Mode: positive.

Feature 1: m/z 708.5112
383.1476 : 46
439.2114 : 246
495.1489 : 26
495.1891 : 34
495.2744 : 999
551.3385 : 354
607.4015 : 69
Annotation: Not annotated. RT 17.2 min.

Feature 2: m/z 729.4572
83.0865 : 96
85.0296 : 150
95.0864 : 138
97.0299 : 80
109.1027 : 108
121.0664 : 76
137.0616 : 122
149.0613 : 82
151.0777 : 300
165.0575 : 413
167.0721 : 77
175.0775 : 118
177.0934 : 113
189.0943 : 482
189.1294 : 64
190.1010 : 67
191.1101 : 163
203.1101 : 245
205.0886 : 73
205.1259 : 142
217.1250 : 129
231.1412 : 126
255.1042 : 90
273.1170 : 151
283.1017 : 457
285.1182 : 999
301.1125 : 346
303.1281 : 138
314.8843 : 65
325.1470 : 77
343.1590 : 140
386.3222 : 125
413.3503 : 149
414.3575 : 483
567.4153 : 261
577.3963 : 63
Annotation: Unassigned. RT 17.1 min.

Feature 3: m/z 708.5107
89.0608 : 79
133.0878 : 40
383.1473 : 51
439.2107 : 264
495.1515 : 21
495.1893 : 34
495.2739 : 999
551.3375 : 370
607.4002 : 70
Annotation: No confident match or formula. RT 16.5 min.

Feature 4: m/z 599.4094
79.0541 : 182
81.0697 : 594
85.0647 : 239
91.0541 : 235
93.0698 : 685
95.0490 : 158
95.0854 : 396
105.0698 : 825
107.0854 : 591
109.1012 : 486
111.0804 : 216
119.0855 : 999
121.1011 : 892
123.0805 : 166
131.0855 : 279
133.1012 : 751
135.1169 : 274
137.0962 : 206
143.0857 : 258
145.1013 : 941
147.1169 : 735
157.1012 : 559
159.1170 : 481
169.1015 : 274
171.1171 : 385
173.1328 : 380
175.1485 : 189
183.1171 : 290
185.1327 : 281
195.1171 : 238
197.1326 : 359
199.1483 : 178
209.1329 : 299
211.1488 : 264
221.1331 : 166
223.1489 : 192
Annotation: Level 3: related to the [M+H]+ ion of Astaxanthin, CC(C=CC=C(C)C=CC1C(C)C(=O)C(=O)CC1(C)C)=CC=CC=C(C)C=CC=C(C)C=CC1C(C)C(=O)C(=O)CC1(C)C, with +H2 (+2.0157 Da). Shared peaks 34, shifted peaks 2. Formula C40H54O4, [M+H]+. Reads as two more hydrogens (a reduced form). The formula is firmer than the structure. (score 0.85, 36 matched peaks). RT 16.7 min.
Peaks: 223.1489 C17H19+; 221.1331 C17H17+; 211.1488 C16H19+; 209.1329 C16H17+; 199.1483 C15H19+; 197.1326 C15H17+; 195.1171 C15H15+; 185.1327 C14H17+; 183.1171 C14H15+; 175.1485 C13H19+; 173.1328 C13H17+; 171.1171 C13H15+; 169.1015 C13H13+; 159.1170 C12H15+; 157.1012 C12H13+; 147.1169 C11H15+; 145.1013 C11H13+; 143.0857 C11H11+; 137.0962 C9H13O+; 135.1169 C10H15+; 133.1012 C10H13+; 131.0855 C10H11+; 121.1011 C9H13+; 119.0855 C9H11+; 111.0804 C7H11O+; 109.1012 C8H13+; 107.0854 C8H11+; 105.0698 C8H9+; 95.0854 C7H11+; 95.0490 C6H7O+; 93.0698 C7H9+; 81.0697 C6H9+

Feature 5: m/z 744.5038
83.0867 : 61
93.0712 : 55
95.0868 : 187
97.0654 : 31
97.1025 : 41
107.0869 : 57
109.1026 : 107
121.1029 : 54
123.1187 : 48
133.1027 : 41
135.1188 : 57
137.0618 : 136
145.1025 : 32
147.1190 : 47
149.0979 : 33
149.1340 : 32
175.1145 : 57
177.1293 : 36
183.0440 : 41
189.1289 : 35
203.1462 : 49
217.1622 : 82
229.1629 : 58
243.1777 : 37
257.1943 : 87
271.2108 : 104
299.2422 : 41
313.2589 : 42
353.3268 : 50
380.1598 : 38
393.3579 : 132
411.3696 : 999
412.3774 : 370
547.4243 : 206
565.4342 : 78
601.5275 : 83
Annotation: No annotation. RT 17.0 min.

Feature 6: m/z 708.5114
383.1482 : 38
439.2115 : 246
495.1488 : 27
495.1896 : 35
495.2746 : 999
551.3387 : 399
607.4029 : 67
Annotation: No confident match or formula. RT 17.1 min.

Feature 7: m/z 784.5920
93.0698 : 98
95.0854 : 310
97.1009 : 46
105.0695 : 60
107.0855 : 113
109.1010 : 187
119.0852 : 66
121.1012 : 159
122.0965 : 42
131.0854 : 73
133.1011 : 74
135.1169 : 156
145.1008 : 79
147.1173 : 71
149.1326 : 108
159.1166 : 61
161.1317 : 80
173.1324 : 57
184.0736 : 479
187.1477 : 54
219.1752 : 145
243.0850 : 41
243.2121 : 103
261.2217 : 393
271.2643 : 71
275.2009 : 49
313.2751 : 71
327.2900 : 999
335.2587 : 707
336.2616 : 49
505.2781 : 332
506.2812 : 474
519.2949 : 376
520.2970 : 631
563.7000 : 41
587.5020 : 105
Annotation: monogalactosyldiacylglycerol; MGDG 17:0_18:3; C44H78O10; [M+NH4]+. RT 17.0 min.
Peaks: 587.5020 C38H67O4+ (loss of C6H15NO6); 335.2587 C21H35O3+; 327.2900 C20H39O3+; 275.2009 C18H27O2+; 261.2217 C18H29O+; 219.1752 C15H23O+; 187.1477 C14H19+; 173.1324 C13H17+; 161.1317 C12H17+; 159.1166 C12H15+; 149.1326 C11H17+; 147.1173 C11H15+; 145.1008 C11H13+; 135.1169 C10H15+; 133.1011 C10H13+; 131.0854 C10H11+; 122.0965 C8H12N+; 121.1012 C9H13+; 119.0852 C9H11+; 109.1010 C8H13+; 107.0855 C8H11+; 105.0695 C8H9+; 97.1009 C7H13+; 95.0854 C7H11+; 93.0698 C7H9+

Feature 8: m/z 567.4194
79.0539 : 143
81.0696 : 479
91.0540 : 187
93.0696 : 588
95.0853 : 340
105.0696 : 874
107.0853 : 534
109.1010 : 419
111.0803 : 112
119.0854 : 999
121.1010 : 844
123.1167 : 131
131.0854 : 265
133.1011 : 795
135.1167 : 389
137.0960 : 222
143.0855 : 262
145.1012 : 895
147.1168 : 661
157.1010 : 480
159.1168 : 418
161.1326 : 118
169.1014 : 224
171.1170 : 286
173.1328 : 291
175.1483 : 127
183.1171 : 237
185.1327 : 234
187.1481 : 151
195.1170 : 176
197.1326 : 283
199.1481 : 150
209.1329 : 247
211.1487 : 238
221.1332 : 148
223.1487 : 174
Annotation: The ion is C40H55O2+. Likely class: Prenol lipids. (p = 1.00). RT 16.8 min.
Peaks: 223.1487 C17H19+; 221.1332 C17H17+; 211.1487 C16H19+; 209.1329 C16H17+; 199.1481 C15H19+; 197.1326 C15H17+; 195.1170 C15H15+; 187.1481 C14H19+; 185.1327 C14H17+; 183.1171 C14H15+; 175.1483 C13H19+; 173.1328 C13H17+; 171.1170 C13H15+; 169.1014 C13H13+; 161.1326 C12H17+; 159.1168 C12H15+; 157.1010 C12H13+; 147.1168 C11H15+; 145.1012 C11H13+; 143.0855 C11H11+; 137.0960 C9H13O+; 135.1167 C10H15+; 133.1011 C10H13+; 131.0854 C10H11+; 123.1167 C9H15+; 121.1010 C9H13+; 119.0854 C9H11+; 111.0803 C7H11O+; 109.1010 C8H13+; 107.0853 C8H11+; 105.0696 C8H9+; 95.0853 C7H11+; 93.0696 C7H9+; 91.0540 C7H7+; 81.0696 C6H9+; 79.0539 C6H7+

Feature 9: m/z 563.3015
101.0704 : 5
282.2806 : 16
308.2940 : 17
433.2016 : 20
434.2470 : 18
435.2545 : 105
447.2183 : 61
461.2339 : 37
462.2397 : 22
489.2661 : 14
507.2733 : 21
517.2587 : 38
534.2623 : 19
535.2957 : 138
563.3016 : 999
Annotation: No annotation. RT 16.9 min.

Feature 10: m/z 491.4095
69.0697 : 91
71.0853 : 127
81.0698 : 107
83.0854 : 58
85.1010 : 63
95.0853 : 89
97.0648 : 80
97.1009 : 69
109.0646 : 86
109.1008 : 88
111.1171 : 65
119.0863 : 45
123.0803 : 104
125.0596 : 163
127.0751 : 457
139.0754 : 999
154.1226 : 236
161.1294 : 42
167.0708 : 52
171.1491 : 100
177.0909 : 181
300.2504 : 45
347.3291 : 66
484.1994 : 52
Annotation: The ion is C31H55O4+. (p = 0.96). RT 16.9 min.
Peaks: 177.0909 C11H13O2+; 167.0708 C9H11O3+; 139.0754 C8H11O2+; 127.0751 C7H11O2+; 125.0596 C7H9O2+; 123.0803 C8H11O+; 119.0863 C9H11+; 111.1171 C8H15+; 109.1008 C8H13+; 109.0646 C7H9O+; 97.1009 C7H13+; 97.0648 C6H9O+; 95.0853 C7H11+; 85.1010 C6H13+; 83.0854 C6H11+; 81.0698 C6H9+; 71.0853 C5H11+; 69.0697 C5H9+

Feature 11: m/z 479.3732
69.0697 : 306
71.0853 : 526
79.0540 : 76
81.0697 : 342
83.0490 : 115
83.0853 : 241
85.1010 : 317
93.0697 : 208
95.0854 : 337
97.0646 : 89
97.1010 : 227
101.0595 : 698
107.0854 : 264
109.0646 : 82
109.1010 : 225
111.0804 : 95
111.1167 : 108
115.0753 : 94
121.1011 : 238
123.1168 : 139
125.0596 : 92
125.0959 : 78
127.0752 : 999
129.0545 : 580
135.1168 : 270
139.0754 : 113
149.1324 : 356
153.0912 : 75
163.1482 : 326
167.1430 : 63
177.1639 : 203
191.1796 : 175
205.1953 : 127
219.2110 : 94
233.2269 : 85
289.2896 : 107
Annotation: Tentative composition C29H51O5+. (p = 0.77). RT 17.0 min.
Peaks: 289.2896 C21H37+ (loss of C8H14O5); 233.2269 C17H29+; 219.2110 C16H27+; 205.1953 C15H25+; 191.1796 C14H23+; 177.1639 C13H21+; 167.1430 C11H19O+; 163.1482 C12H19+; 153.0912 C9H13O2+; 149.1324 C11H17+; 139.0754 C8H11O2+; 135.1168 C10H15+; 129.0545 C6H9O3+; 127.0752 C7H11O2+; 125.0959 C8H13O+; 125.0596 C7H9O2+; 123.1168 C9H15+; 121.1011 C9H13+; 115.0753 C6H11O2+; 111.1167 C8H15+; 111.0804 C7H11O+; 109.1010 C8H13+; 109.0646 C7H9O+; 107.0854 C8H11+; 101.0595 C5H9O2+; 97.1010 C7H13+; 97.0646 C6H9O+; 95.0854 C7H11+; 93.0697 C7H9+; 85.1010 C6H13+; 83.0853 C6H11+; 83.0490 C5H7O+; 81.0697 C6H9+; 79.0540 C6H7+; 71.0853 C5H11+; 69.0697 C5H9+

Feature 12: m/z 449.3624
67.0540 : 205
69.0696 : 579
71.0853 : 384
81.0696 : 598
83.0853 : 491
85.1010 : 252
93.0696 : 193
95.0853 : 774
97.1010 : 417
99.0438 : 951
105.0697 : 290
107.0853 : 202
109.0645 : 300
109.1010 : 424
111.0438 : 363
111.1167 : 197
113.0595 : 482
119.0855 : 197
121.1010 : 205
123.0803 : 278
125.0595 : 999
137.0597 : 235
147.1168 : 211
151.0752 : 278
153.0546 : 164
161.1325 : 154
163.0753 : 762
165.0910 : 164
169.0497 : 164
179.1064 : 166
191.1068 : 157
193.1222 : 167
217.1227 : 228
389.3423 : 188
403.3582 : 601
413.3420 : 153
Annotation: Tentative composition C28H49O4+. (p = 0.80). RT 16.7 min.
Peaks: 413.3420 C28H45O2+ (loss of 2 H2O); 389.3423 C26H45O2+ (loss of C2H4O2); 217.1227 C14H17O2+; 193.1222 C12H17O2+; 191.1068 C12H15O2+; 179.1064 C11H15O2+; 169.0497 C8H9O4+; 165.0910 C10H13O2+; 163.0753 C10H11O2+; 161.1325 C12H17+; 153.0546 C8H9O3+; 151.0752 C9H11O2+; 147.1168 C11H15+; 137.0597 C8H9O2+; 125.0595 C7H9O2+; 123.0803 C8H11O+; 121.1010 C9H13+; 119.0855 C9H11+; 113.0595 C6H9O2+; 111.1167 C8H15+; 111.0438 C6H7O2+; 109.1010 C8H13+; 109.0645 C7H9O+; 107.0853 C8H11+; 105.0697 C8H9+; 99.0438 C5H7O2+; 97.1010 C7H13+; 95.0853 C7H11+; 93.0696 C7H9+; 85.1010 C6H13+; 83.0853 C6H11+; 81.0696 C6H9+; 71.0853 C5H11+; 69.0696 C5H9+; 67.0540 C5H7+

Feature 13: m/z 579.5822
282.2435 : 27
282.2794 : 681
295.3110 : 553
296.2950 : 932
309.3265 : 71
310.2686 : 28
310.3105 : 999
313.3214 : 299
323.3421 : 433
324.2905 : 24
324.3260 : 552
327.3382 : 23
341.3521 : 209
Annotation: C37H75N2O2+; most likely C37H74N2O2 as [M+H]+. No structure assigned. (p = 0.96). RT 16.9 min.
Peaks: 341.3521 C21H45N2O+; 324.3260 C21H42NO+; 323.3421 C21H43N2+; 313.3214 C19H41N2O+; 310.3105 C20H40NO+; 309.3265 C20H41N2+; 296.2950 C19H38NO+; 295.3110 C19H39N2+; 282.2794 C18H36NO+

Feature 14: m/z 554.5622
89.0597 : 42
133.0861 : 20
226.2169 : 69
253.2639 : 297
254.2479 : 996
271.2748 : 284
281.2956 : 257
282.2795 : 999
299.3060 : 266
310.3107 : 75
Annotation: The ion is C34H72N3O2+. This ion alone may not settle the call. (p = 0.92). RT 17.0 min.
Peaks: 310.3107 C20H40NO+; 299.3060 C18H39N2O+; 282.2795 C18H36NO+; 281.2956 C18H37N2+; 271.2748 C16H35N2O+; 254.2479 C16H32NO+; 253.2639 C16H33N2+; 226.2169 C14H28NO+

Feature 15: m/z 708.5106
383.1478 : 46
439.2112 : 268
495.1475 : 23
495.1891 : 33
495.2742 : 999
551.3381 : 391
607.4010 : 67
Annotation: No annotation. RT 17.0 min.

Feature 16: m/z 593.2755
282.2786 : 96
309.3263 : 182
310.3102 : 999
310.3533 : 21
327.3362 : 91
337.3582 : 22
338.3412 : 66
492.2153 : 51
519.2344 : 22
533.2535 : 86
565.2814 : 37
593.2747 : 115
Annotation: Not annotated. RT 16.6 min.

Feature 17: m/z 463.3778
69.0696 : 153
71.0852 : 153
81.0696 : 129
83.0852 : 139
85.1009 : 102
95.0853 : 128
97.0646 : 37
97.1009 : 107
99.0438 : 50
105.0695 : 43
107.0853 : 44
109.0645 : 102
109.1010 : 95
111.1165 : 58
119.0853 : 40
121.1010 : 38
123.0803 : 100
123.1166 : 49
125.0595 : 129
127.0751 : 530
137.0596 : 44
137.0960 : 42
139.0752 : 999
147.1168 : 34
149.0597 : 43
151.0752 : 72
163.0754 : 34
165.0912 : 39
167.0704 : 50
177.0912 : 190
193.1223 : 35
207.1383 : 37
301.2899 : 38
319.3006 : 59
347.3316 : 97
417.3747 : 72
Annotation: C29H51O4+; most likely C29H50O4 as [M+H]+. No structure assigned. (p = 0.86). RT 16.9 min.
Peaks: 347.3316 C24H43O+ (loss of C5H8O3); 177.0912 C11H13O2+; 167.0704 C9H11O3+; 151.0752 C9H11O2+; 149.0597 C9H9O2+; 139.0752 C8H11O2+; 137.0960 C9H13O+; 137.0596 C8H9O2+; 127.0751 C7H11O2+; 125.0595 C7H9O2+; 123.1166 C9H15+; 123.0803 C8H11O+; 111.1165 C8H15+; 109.1010 C8H13+; 109.0645 C7H9O+; 107.0853 C8H11+; 105.0695 C8H9+; 99.0438 C5H7O2+; 97.1009 C7H13+; 95.0853 C7H11+; 85.1009 C6H13+; 83.0852 C6H11+; 81.0696 C6H9+; 71.0852 C5H11+; 69.0696 C5H9+
Ranked candidates for C29H50O4 [M+H]+: Alpha-Tocospiro A, CC(=O)C1(O)C(C)=C(C)C(=O)C12CCC(C)(CCCC(C)CCCC(C)CCCC(C)C)O2, p=0.15; CC(=O)C12OC(C)(CCCC(C)CCCC(C)CCCC(C)C)CCC1(O)C(=O)C(C)=C2C, p=0.09; CC1=C(CCC(C)(O)CCCC(C)CCCC(C)CCCC(C)C)C(=O)C2(C)OC2(C)C1=O, p=0.05; CC1=C(C)C(=O)C2(C)OC(C)(CCCC(C)CCCC(C)CCCC(C)C)CCC2(O)C1=O, p=0.04; CC1=C(C)C(=O)C2(CCC(C)(O)CCCC(C)CCCC(C)CCCC(C)C)OC2(C)C1=O, p=0.04; something else, p=0.63

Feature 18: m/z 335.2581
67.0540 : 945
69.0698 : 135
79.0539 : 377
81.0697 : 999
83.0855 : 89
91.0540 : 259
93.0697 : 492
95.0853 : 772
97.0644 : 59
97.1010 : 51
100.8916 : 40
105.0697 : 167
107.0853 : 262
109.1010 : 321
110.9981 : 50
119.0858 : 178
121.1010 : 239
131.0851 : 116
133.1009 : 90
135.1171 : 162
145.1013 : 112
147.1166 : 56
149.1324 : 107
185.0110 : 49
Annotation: The ion is C21H35O3+. (p = 1.00). RT 16.8 min.
Peaks: 149.1324 C11H17+ (loss of C10H18O3); 147.1166 C11H15+ (loss of C10H20O3); 145.1013 C11H13+ (loss of C10H22O3); 135.1171 C10H15+; 133.1009 C10H13+; 131.0851 C10H11+; 121.1010 C9H13+; 119.0858 C9H11+; 109.1010 C8H13+; 107.0853 C8H11+; 105.0697 C8H9+; 97.1010 C7H13+; 97.0644 C6H9O+; 95.0853 C7H11+; 93.0697 C7H9+; 91.0540 C7H7+; 83.0855 C6H11+; 81.0697 C6H9+; 79.0539 C6H7+; 69.0698 C5H9+; 67.0540 C5H7+

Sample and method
Species: Piper
MS platform: Orbitrap ID-X
Preparation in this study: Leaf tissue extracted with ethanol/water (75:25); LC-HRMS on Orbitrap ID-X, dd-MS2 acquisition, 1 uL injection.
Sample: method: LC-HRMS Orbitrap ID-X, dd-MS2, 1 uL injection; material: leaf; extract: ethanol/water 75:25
Study: Piper Plants LC-HRMS Screening
